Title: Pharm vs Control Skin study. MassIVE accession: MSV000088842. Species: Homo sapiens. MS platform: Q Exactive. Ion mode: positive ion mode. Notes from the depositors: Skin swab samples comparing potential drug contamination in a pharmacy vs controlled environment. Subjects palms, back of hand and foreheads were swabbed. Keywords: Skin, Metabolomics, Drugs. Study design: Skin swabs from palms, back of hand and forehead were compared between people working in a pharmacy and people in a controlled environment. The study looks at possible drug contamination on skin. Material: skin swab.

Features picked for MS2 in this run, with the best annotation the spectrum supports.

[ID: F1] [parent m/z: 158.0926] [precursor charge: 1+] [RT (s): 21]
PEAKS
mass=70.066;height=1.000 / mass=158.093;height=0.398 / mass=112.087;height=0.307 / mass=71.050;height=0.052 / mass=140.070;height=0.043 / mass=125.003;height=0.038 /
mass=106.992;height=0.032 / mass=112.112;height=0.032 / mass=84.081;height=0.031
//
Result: Likely formula C6H11N3O2 ([M+H]+, ion C6H12N3O2+).
Annotated peaks: m/z 70.066 C4H8N+ loss of C2H4N2O2; m/z 71.050 C4H7O+ loss of C2H5N3O; m/z 112.087 C5H10N3+ loss of CH2O2; m/z 158.093 C6H12N3O2+ (precursor)
Candidates for C6H11N3O2 [M+H]+, with the chance of each: 2-amino-5-(cyanoamino)pentanoic acid, N#CNCCCC(N)C(=O)O: 0.30; NC1=NCCCC(C(=O)O)N1: 0.23; 2-amino-2-(propyliminomethylimino)acetic acid, CCCN=CN=C(N)C(=O)O: 0.04; none of these: 0.43

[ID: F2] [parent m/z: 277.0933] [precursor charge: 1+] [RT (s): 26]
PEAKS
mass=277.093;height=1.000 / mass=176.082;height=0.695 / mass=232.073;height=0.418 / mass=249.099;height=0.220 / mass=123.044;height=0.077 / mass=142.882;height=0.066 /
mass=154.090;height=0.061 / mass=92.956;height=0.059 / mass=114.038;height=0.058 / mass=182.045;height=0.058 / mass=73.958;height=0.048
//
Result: The ion is C12H13N4O4+.
Annotated peaks: m/z 123.044 C7H7O2+ loss of C5H6N4O2; m/z 176.082 C9H10N3O+ loss of C3H3NO3; m/z 182.045 C8H8NO4+ loss of C4H5N3; m/z 232.073 C11H10N3O3+ loss of CH3NO; m/z 249.099 C11H13N4O3+ loss of CO; m/z 277.093 C12H13N4O4+ (precursor)

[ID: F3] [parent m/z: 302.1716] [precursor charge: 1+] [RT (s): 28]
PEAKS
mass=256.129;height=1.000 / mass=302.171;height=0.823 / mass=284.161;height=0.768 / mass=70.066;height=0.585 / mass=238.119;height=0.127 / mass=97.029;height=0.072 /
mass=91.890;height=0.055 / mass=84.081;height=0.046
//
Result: Best ion formula, uncertain: C13H24N3O5+. This ion alone may not settle the call.
Annotated peaks: m/z 70.066 C4H8N+; m/z 84.081 C5H10N+; m/z 97.029 C5H5O2+; m/z 238.119 C11H16N3O3+ loss of C2H8O2; m/z 256.129 C11H18N3O4+ loss of C2H6O; m/z 284.161 C13H22N3O4+ loss of H2O; m/z 302.171 C13H24N3O5+ (precursor)

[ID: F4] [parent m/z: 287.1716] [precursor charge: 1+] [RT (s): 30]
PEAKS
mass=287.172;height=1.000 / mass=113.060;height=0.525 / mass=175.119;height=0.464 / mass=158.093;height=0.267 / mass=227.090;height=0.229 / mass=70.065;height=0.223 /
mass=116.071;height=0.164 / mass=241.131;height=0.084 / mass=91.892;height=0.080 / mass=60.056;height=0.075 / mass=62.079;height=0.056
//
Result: Likely formula C12H22N4O4 ([M+H]+, ion C12H23N4O4+).
Annotated peaks: m/z 70.065 C4H8N+; m/z 113.060 C6H9O2+ loss of C6H14N4O2; m/z 116.071 C5H10NO2+ loss of C7H13N3O2; m/z 158.093 C6H12N3O2+ loss of C6H11NO2; m/z 175.119 C6H15N4O2+ loss of C6H8O2; m/z 227.090 C9H13N3O4+•; m/z 241.131 C10H17N4O3+ loss of C2H6O; m/z 287.172 C12H23N4O4+ (precursor)
Candidates for C12H22N4O4 [M+H]+, with the chance of each: CC(=O)CCCC(=O)NC(CCCNC(=N)N)C(=O)O (in silico): 0.12; CC(=CC(=O)NC(CCCNC(=N)N)C(=O)O)CCO (in silico): 0.05; none of these: 0.83

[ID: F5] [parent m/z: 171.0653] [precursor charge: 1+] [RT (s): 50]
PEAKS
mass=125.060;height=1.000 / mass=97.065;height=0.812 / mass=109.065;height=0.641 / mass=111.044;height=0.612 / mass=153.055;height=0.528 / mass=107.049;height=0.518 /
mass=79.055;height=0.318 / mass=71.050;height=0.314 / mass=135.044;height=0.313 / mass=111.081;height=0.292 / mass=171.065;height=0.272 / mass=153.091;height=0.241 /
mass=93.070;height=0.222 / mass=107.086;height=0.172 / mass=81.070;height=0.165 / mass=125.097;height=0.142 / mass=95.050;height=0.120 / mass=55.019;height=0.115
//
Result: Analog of Hydroxyphenyllactic acid (O=C(O)C(O)Cc1ccc(O)cc1); mass difference -12.0000, -C. Formula C8H10O4, [M+H]+. The link is tentative.
Annotated peaks: m/z 71.050 C4H7O+ loss of C4H4O3; m/z 79.055 C6H7+ loss of C2H4O4; m/z 81.070 C6H9+ loss of C2H2O4; m/z 93.070 C7H9+ loss of CH2O4; m/z 95.050 C6H7O+ loss of C2H4O3; m/z 97.065 C6H9O+ loss of C2H2O3; m/z 107.049 C7H7O+ loss of CH2O2 + H2O; m/z 109.065 C7H9O+ loss of CH2O3; m/z 111.044 C6H7O2+ loss of C2H4O2; m/z 125.060 C7H9O2+ loss of CH2O2; m/z 135.044 C8H7O2+ loss of 2 H2O; m/z 153.055 C8H9O3+ loss of H2O; m/z 171.065 C8H11O4+ (precursor)

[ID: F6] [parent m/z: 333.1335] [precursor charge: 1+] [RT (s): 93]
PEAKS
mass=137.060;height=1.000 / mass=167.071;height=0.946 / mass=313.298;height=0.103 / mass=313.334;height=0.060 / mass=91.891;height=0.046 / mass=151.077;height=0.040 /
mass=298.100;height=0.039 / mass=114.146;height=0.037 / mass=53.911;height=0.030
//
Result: The ion is C18H21O6+.
Annotated peaks: m/z 137.060 C8H9O2+ loss of C10H12O4; m/z 167.071 C9H11O3+ loss of C9H10O3

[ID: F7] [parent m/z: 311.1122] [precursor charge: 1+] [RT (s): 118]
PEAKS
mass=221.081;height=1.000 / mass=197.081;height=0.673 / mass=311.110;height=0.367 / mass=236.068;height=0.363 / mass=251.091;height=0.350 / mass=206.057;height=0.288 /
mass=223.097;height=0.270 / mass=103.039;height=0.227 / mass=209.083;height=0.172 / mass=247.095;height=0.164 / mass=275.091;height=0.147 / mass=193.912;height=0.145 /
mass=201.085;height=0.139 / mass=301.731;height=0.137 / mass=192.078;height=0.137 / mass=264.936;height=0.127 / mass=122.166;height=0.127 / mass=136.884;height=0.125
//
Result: The ion is C15H19O7+.
Annotated peaks: m/z 103.039 C4H7O3+; m/z 192.078 C11H12O3+•; m/z 197.081 C10H13O4+ loss of C5H6O3; m/z 206.057 C11H10O4+•; m/z 221.081 C12H13O4+ loss of C3H6O3; m/z 223.097 C12H15O4+ loss of C3H4O3; m/z 236.068 C12H12O5+•; m/z 251.091 C13H15O5+ loss of C2H4O2; m/z 311.110 C15H19O7+ (precursor)

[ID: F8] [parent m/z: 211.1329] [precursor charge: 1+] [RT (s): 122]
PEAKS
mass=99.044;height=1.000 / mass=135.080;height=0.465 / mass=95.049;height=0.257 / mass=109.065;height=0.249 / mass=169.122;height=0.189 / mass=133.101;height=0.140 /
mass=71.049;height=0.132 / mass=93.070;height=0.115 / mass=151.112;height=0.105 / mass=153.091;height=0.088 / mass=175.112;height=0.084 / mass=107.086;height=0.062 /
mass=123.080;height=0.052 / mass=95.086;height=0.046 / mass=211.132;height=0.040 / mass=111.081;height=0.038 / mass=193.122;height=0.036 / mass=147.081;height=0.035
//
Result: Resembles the [M+H-H2O]+ spectrum of 4-[(1S,2R,4S)-1,2,4-trihydroxy-2,6,6-trimethylcyclohexyl]but-3-en-2-one (CC(=O)C=CC1(O)C(C)(C)CC(O)CC1(C)O, m/z 225.1485); the precursor differs by -CH2. Ion formula C12H19O3+. The scaffold is a hypothesis.
Annotated peaks: m/z 71.049 C4H7O+ loss of C8H12O2; m/z 93.070 C7H9+ loss of C5H10O3; m/z 95.049 C6H7O+ loss of C6H12O2; m/z 95.086 C7H11+ loss of C5H8O3; m/z 99.044 C5H7O2+ loss of C7H12O; m/z 107.086 C8H11+ loss of C4H8O3; m/z 109.065 C7H9O+ loss of C5H10O2; m/z 133.101 C10H13+ loss of C2H6O3; m/z 135.080 C9H11O+ loss of C3H8O2; m/z 147.081 C10H11O+ loss of C2H8O2; m/z 151.112 C10H15O+ loss of C2H4O2; m/z 153.091 C9H13O2+ loss of C3H6O; m/z 169.122 C10H17O2+ loss of C2H2O; m/z 193.122 C12H17O2+ loss of H2O; m/z 211.132 C12H19O3+ (precursor)

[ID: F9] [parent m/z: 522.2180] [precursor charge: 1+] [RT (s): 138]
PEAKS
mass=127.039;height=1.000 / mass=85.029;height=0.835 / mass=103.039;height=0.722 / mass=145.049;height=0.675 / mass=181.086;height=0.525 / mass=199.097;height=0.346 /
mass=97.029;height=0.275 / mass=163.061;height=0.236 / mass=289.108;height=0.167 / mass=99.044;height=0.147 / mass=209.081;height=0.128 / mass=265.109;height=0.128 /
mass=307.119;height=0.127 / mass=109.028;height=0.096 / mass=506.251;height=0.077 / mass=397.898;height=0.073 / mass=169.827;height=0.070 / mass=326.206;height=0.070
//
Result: Likely formula C22H32O13 ([M+NH4]+, ion C22H36NO13+).
Annotated peaks: m/z 85.029 C4H5O2+; m/z 97.029 C5H5O2+; m/z 99.044 C5H7O2+; m/z 103.039 C4H7O3+; m/z 109.028 C6H5O2+; m/z 127.039 C6H7O3+; m/z 145.049 C6H9O4+; m/z 163.061 C6H11O5+; m/z 181.086 C10H13O3+; m/z 199.097 C10H15O4+; m/z 209.081 C11H13O4+; m/z 265.109 C17H15NO2+•

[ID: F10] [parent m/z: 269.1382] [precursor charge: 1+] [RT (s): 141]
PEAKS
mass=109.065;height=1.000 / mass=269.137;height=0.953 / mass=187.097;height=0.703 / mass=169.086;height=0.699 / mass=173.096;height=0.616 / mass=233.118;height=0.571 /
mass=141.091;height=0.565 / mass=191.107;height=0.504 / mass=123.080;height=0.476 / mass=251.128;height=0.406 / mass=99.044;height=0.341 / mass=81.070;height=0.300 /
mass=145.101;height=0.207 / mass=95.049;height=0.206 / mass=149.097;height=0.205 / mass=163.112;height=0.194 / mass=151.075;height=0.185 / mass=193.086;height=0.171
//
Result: The ion is C14H21O5+.
Annotated peaks: m/z 81.070 C6H9+ loss of C8H12O5; m/z 95.049 C6H7O+ loss of C8H14O4; m/z 99.044 C5H7O2+ loss of C9H14O3; m/z 109.065 C7H9O+ loss of C7H12O4; m/z 141.091 C8H13O2+ loss of C6H8O3; m/z 145.101 C11H13+ loss of C3H8O5; m/z 149.097 C10H13O+ loss of C4H8O4; m/z 151.075 C9H11O2+ loss of C5H10O3; m/z 163.112 C11H15O+ loss of C3H6O4; m/z 169.086 C9H13O3+ loss of C5H8O2; m/z 173.096 C12H13O+ loss of C2H8O4; m/z 187.097 C9H15O4+ loss of C5H6O; m/z 191.107 C12H15O2+ loss of C2H6O3; m/z 193.086 C11H13O3+ loss of C3H8O2; m/z 233.118 C14H17O3+ loss of 2 H2O; m/z 251.128 C14H19O4+ loss of H2O; m/z 269.137 C14H21O5+ (precursor)

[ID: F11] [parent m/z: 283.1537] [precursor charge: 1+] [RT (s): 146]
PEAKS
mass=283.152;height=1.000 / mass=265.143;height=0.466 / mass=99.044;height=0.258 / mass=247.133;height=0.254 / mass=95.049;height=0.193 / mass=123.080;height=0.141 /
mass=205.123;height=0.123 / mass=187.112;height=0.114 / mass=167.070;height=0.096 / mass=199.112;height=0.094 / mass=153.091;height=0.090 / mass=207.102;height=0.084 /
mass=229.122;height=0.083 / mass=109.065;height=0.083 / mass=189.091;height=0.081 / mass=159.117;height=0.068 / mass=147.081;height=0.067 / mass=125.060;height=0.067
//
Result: No confident match or formula.

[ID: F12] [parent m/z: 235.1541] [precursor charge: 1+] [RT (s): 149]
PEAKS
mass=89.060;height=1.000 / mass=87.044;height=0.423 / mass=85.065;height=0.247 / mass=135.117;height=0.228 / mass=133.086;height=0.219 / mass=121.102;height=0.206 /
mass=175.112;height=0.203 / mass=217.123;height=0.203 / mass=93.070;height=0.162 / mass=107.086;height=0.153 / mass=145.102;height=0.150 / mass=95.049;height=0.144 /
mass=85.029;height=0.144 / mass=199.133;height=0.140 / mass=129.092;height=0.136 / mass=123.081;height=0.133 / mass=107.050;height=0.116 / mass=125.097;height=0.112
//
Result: Likely formula C11H22O5 ([M+H]+, ion C11H23O5+).
Annotated peaks: m/z 85.029 C4H5O2+ loss of C7H18O3; m/z 85.065 C5H9O+ loss of C6H14O4; m/z 87.044 C4H7O2+ loss of C7H16O3; m/z 89.060 C4H9O2+ loss of C7H14O3; m/z 93.070 C7H9+ loss of C4H14O5; m/z 95.049 C6H7O+ loss of C5H16O4; m/z 107.050 C7H7O+ loss of C4H16O4; m/z 107.086 C8H11+ loss of C3H12O5; m/z 121.102 C9H13+ loss of C2H10O5; m/z 125.097 C8H13O+ loss of C3H10O4; m/z 129.092 C7H13O2+ loss of C4H10O3; m/z 133.086 C6H13O3+ loss of C5H10O2; m/z 135.117 C10H15+ loss of CH8O5; m/z 145.102 C11H13+ loss of H10O5; m/z 199.133 C11H19O3+ loss of 2 H2O
